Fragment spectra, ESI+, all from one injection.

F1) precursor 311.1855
Masse 107.048 Int. 87 <C7H7O+>
Masse 111.045 Int. 147 <C6H7O2+>
Masse 125.059 Int. 59 <C7H9O2+>
Masse 145.104 Int. 58
Masse 149.057 Int. 50
Masse 153.056 Int. 246 <C8H9O3+>
Masse 163.039 Int. 101 <C9H7O3+>
Masse 163.110 Int. 136
Masse 177.160 Int. 45
Masse 181.046 Int. 50
Masse 181.126 Int. 73
Masse 191.108 Int. 250 <C12H15O2+>
Masse 193.115 Int. 57
Masse 207.105 Int. 67
Masse 209.081 Int. 49 <C11H13O4+>
Masse 209.117 Int. 999 <C12H17O3+>
Masse 210.121 Int. 87
Masse 237.112 Int. 930 <C13H17O4+ loss of C4H10O>
Masse 238.117 Int. 157
Masse 255.123 Int. 445 <C13H19O5+ loss of C4H8>
Masse 256.131 Int. 117
Masse 283.925 Int. 45
Masse 293.174 Int. 207 <C17H25O4+ loss of H2O>
Masse 294.183 Int. 110
Masse 309.131 Int. 66
Masse 309.163 Int. 72
Masse 309.199 Int. 54
Masse 311.184 Int. 484 <C17H27O5+ (precursor)>
What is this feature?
Ion C17H27O5+, likely [M+H]+ of C17H26O5; structure open. Estimated probability 0.79. Retention time: 345 s.

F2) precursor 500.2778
Masse 119.088 Int. 101
Masse 131.085 Int. 163 <C10H11+>
Masse 145.097 Int. 44
Masse 148.125 Int. 50
Masse 149.061 Int. 86 <C9H9O2+>
Masse 185.129 Int. 69
Masse 187.155 Int. 56
Masse 193.194 Int. 50 <C14H25+>
Masse 197.128 Int. 55
Masse 201.168 Int. 49
Masse 273.188 Int. 68
Masse 283.139 Int. 37
Masse 285.225 Int. 51
Masse 301.182 Int. 66 <C19H25O3+>
Masse 302.181 Int. 37
Masse 328.263 Int. 62 <C22H34NO+>
Masse 334.092 Int. 87
Masse 337.104 Int. 80
Masse 341.137 Int. 42
Masse 351.282 Int. 63
Masse 359.258 Int. 999 <C23H35O3+>
Masse 360.261 Int. 268
Masse 361.269 Int. 136
Masse 482.275 Int. 62
Masse 497.175 Int. 41
Masse 497.237 Int. 52
Masse 498.289 Int. 46
Masse 500.277 Int. 142 <C25H43NO7P+ (precursor)>
Identity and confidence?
lysophosphatidylethanolamine; LPE 20:5; C25H42NO7P; [M+H]+. The chain is known only by its carbons and double bonds. Retention time: 414 s.

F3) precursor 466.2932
Masse 107.088 Int. 77
Masse 109.102 Int. 116 <C8H13+>
Masse 137.097 Int. 63 <C9H13O+>
Masse 149.132 Int. 44 <C11H17+>
Masse 173.135 Int. 65
Masse 182.166 Int. 65
Masse 198.109 Int. 43
Masse 201.155 Int. 57
Masse 216.111 Int. 46
Masse 231.169 Int. 50
Masse 235.176 Int. 69
Masse 247.169 Int. 47 <C16H23O2+>
Masse 252.236 Int. 77
Masse 270.093 Int. 72
Masse 279.192 Int. 47
Masse 294.280 Int. 107 <C19H36NO+>
Masse 302.268 Int. 65 <C17H36NO3+>
Masse 306.121 Int. 72
Masse 310.199 Int. 63
Masse 317.095 Int. 61
Masse 325.273 Int. 999 <C20H37O3+>
Masse 326.278 Int. 215
Masse 332.185 Int. 49 <C12H31NO7P+>
Masse 367.146 Int. 62
Masse 463.148 Int. 43
Masse 463.314 Int. 84
Which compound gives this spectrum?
Lipid: LPE 17:1 (C22H44NO7P, [M+H]+). Retention time: 430 s.

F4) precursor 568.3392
Masse 104.108 Int. 183 <C5H14NO+>
Masse 105.111 Int. 53
Masse 124.999 Int. 119 <C2H6O4P+>
Masse 184.075 Int. 658
Masse 185.076 Int. 55
Masse 261.111 Int. 97
Masse 291.196 Int. 64 <C18H27O3+>
Masse 293.143 Int. 62
Masse 293.179 Int. 58
Masse 300.180 Int. 65
Masse 329.207 Int. 61 <C14H34O6P+>
Masse 333.174 Int. 143
Masse 337.108 Int. 175
Masse 337.174 Int. 62
Masse 338.108 Int. 68
Masse 348.081 Int. 69
Masse 365.140 Int. 105
Masse 366.138 Int. 57
Masse 405.270 Int. 54
Masse 422.822 Int. 86
Masse 442.749 Int. 65
Masse 523.421 Int. 55
Masse 566.331 Int. 176
Masse 568.341 Int. 999 <C30H51NO7P+ (precursor)>
What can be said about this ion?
[M+H]+ of LPC 22:6, C30H50NO7P (rule-based lipid annotation). Retention time: 441 s.

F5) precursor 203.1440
Masse 117.073 Int. 20
Masse 119.084 Int. 38
Masse 128.063 Int. 20
Masse 129.070 Int. 23 <C10H9+ loss of C4H10O>
Masse 131.083 Int. 27
Masse 133.103 Int. 17
Masse 141.071 Int. 60 <C11H9+ loss of C3H10O>
Masse 142.078 Int. 74
Masse 143.086 Int. 35 <C11H11+ loss of C3H8O>
Masse 144.093 Int. 18
Masse 145.066 Int. 33 <C10H9O+ loss of C4H10>
Masse 146.070 Int. 18
Masse 153.072 Int. 19
Masse 155.087 Int. 201 <C12H11+ loss of C2H8O>
Masse 156.093 Int. 82
Masse 157.100 Int. 81
Masse 158.105 Int. 18
Masse 159.082 Int. 31 <C11H11O+ loss of C3H8>
Masse 159.117 Int. 24 <C12H15+ loss of C2H4O>
Masse 160.088 Int. 48
Masse 161.095 Int. 39 <C11H13O+ loss of C3H6>
Masse 169.100 Int. 22
Masse 170.109 Int. 359
Masse 171.113 Int. 58
Masse 173.098 Int. 25 <C12H13O+ loss of C2H6>
Masse 174.108 Int. 22
Masse 185.132 Int. 148 <C14H17+ loss of H2O>
Masse 203.144 Int. 999 <C14H19O+ (precursor)>
Best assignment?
Composition C14H19O+; not identified further. Estimated probability 1.00. Retention time: 447 s.

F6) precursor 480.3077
Masse 97.096 Int. 57
Masse 109.100 Int. 41 <C8H13+>
Masse 121.099 Int. 68
Masse 122.106 Int. 47
Masse 202.062 Int. 46 <C8H13NO3P+>
Masse 209.081 Int. 38
Masse 209.190 Int. 37
Masse 211.094 Int. 52
Masse 216.057 Int. 37
Masse 223.182 Int. 47
Masse 233.146 Int. 92
Masse 235.170 Int. 38
Masse 245.117 Int. 46
Masse 251.203 Int. 36
Masse 270.242 Int. 38
Masse 271.208 Int. 53
Masse 273.187 Int. 45
Masse 279.223 Int. 80
Masse 281.244 Int. 60
Masse 287.120 Int. 39
Masse 299.168 Int. 43
Masse 308.296 Int. 100 <C20H38NO+>
Masse 339.290 Int. 999 <C21H39O3+>
Masse 340.292 Int. 301
Masse 423.272 Int. 48
Masse 430.842 Int. 65
Masse 478.268 Int. 42
Masse 480.308 Int. 62 <C23H47NO7P+ (precursor)>
What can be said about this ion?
LPE 18:1, C23H46NO7P, [M+H]+; lysophosphatidylethanolamine by its class-specific fragments. Retention time: 451 s.

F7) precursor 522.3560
Masse 115.145 Int. 77
Masse 125.000 Int. 67 <C2H6O4P+>
Masse 183.096 Int. 81
Masse 184.074 Int. 999 <C5H15NO4P+>
Masse 185.077 Int. 59
Masse 186.085 Int. 60
Masse 245.117 Int. 87
Masse 251.091 Int. 93
Masse 251.211 Int. 80
Masse 273.185 Int. 61 <C18H25O2+>
Masse 299.157 Int. 59
Masse 301.138 Int. 140
Masse 301.176 Int. 76 <C12H30O6P+>
Masse 340.283 Int. 52 <C20H38NO3+>
Masse 383.738 Int. 93
Masse 403.760 Int. 79
Masse 419.254 Int. 59 <C21H40O6P+>
Masse 465.332 Int. 92 <C24H50O6P+ loss of C2H3NO>
Masse 520.282 Int. 52
Masse 522.353 Int. 310 <C26H53NO7P+ (precursor)>
Annotation?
Composition C26H53NO7P+; not identified further. Estimated probability 0.99. Retention time: 459 s.

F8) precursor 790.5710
Masse 125.000 Int. 69 <C2H6O4P+>
Masse 135.114 Int. 50
Masse 143.086 Int. 70 <C11H11+>
Masse 150.068 Int. 57
Masse 168.079 Int. 460 <C5H15NO3P+>
Masse 170.084 Int. 62
Masse 184.074 Int. 999 <C5H15NO4P+>
Masse 185.073 Int. 81
Masse 265.216 Int. 70 <C17H29O2+>
Masse 336.975 Int. 64
Masse 337.111 Int. 96
Masse 481.286 Int. 50
Masse 481.366 Int. 65
Masse 522.354 Int. 45 <C26H53NO7P+>
Masse 539.350 Int. 53 <C30H52O6P+>
Masse 552.422 Int. 51 <C32H59NO4P+>
Masse 554.409 Int. 52
Masse 589.567 Int. 45
Masse 605.551 Int. 117 <C39H73O4+>
Masse 611.533 Int. 56
Masse 636.864 Int. 68
Masse 651.532 Int. 48
Masse 774.469 Int. 45
Masse 787.592 Int. 69
Masse 788.430 Int. 62
Masse 788.488 Int. 81
Masse 788.608 Int. 60
Masse 790.568 Int. 208 <C46H81NO7P+ (precursor)>
Which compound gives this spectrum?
Level 3: PC O-38:7 | C46H80NO7P | [M+H]+. Retention time: 540 s.

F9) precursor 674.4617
Masse 163.117 Int. 116
Masse 205.118 Int. 83
Masse 219.174 Int. 278 <C15H23O+>
Masse 267.124 Int. 637 <C14H19O5+>
Masse 268.124 Int. 89
Masse 311.257 Int. 210 <C19H35O3+>
Masse 323.187 Int. 742 <C18H27O5+>
Masse 324.189 Int. 308
Masse 379.241 Int. 88
Masse 415.175 Int. 165
Masse 416.187 Int. 83
Masse 421.254 Int. 394
Masse 422.260 Int. 184
Masse 471.237 Int. 182
Masse 489.251 Int. 175 <C27H37O8+>
Masse 490.251 Int. 163
Masse 527.305 Int. 245
Masse 529.311 Int. 107
Masse 545.310 Int. 999 <C31H45O8+>
Masse 546.311 Int. 403
Masse 583.382 Int. 94
Masse 601.372 Int. 281 <C35H53O8+ loss of C4H11N>
Masse 602.378 Int. 192
Masse 640.423 Int. 103 <C38H58NO7+ loss of CH6O>
Masse 658.420 Int. 85
Masse 671.482 Int. 85
Masse 672.527 Int. 121
Masse 674.466 Int. 203 <C39H64NO8+ (precursor)>
What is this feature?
Composition C39H64NO8+; not identified further. Likely class: Benzene and substituted derivatives. Estimated probability 0.94. Retention time: 552 s.

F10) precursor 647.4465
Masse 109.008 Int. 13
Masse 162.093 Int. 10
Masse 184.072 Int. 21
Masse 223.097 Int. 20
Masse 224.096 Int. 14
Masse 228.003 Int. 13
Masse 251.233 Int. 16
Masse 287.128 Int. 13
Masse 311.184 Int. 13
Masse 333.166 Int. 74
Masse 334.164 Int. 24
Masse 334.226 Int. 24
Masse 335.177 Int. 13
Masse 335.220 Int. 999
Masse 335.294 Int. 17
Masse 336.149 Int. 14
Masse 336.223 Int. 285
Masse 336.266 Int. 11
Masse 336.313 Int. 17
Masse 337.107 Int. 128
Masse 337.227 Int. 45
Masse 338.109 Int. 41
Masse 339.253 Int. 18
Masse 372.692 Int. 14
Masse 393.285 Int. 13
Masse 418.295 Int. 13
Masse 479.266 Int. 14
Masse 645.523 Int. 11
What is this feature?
Composition C36H64NaO8+; not identified further. Estimated probability 0.98. Retention time: 560 s.

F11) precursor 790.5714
Masse 80.916 Int. 51
Masse 150.064 Int. 39
Masse 168.080 Int. 343
Masse 184.073 Int. 999 <C5H15NO4P+>
Masse 185.079 Int. 103
Masse 186.112 Int. 47 <C9H16NO3+>
Masse 254.133 Int. 52
Masse 333.168 Int. 82
Masse 348.334 Int. 47
Masse 349.272 Int. 40 <C22H37O3+>
Masse 399.216 Int. 53
Masse 403.249 Int. 46
Masse 412.878 Int. 47
Masse 449.707 Int. 47
Masse 502.303 Int. 47
Masse 504.337 Int. 66
Masse 505.335 Int. 77
Masse 506.311 Int. 32
Masse 530.488 Int. 33
Masse 555.438 Int. 38
Masse 589.553 Int. 58
Masse 605.549 Int. 59 <C39H73O4+>
Masse 611.552 Int. 61
Masse 651.515 Int. 71
Masse 757.602 Int. 34
Masse 783.949 Int. 51
Masse 788.591 Int. 90
Masse 790.565 Int. 90
Best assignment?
Lipid: PC O-38:7 (C46H80NO7P, [M+H]+). Retention time: 562 s.

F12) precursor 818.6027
Masse 58.912 Int. 56
Masse 107.086 Int. 50 <C8H11+>
Masse 125.002 Int. 62
Masse 149.135 Int. 37
Masse 168.078 Int. 374 <C5H15NO3P+>
Masse 171.077 Int. 48 <C5H16O4P+>
Masse 184.074 Int. 999 <C5H15NO4P+>
Masse 185.077 Int. 117
Masse 282.281 Int. 67 <C18H36NO+>
Masse 430.296 Int. 85
Masse 431.295 Int. 76
Masse 432.301 Int. 47
Masse 435.284 Int. 41
Masse 463.290 Int. 36
Masse 516.329 Int. 60
Masse 517.325 Int. 42
Masse 549.352 Int. 46
Masse 603.921 Int. 48
Masse 631.548 Int. 35
Masse 638.595 Int. 37
Masse 639.622 Int. 49
Masse 656.619 Int. 76
Masse 657.616 Int. 80
Masse 688.522 Int. 47
Masse 815.623 Int. 51
Masse 816.587 Int. 128
Masse 816.649 Int. 47
Masse 818.602 Int. 179 <C48H85NO7P+ (precursor)>
What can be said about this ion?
Level 3: PC O-40:7 | C48H84NO7P | [M+H]+. Retention time: 572 s.

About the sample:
Species: Tunicata
Instrument: Bruker Maxis qTOF
Preparation in this study: Tunicate extracts analysed on a Bruker Maxis qTOF mass spectrometer.
This injection: material: tunicate extract; method: Bruker Maxis qTOF; setting: South Africa marine collection
Dataset: South African Tunicate Collection
Repository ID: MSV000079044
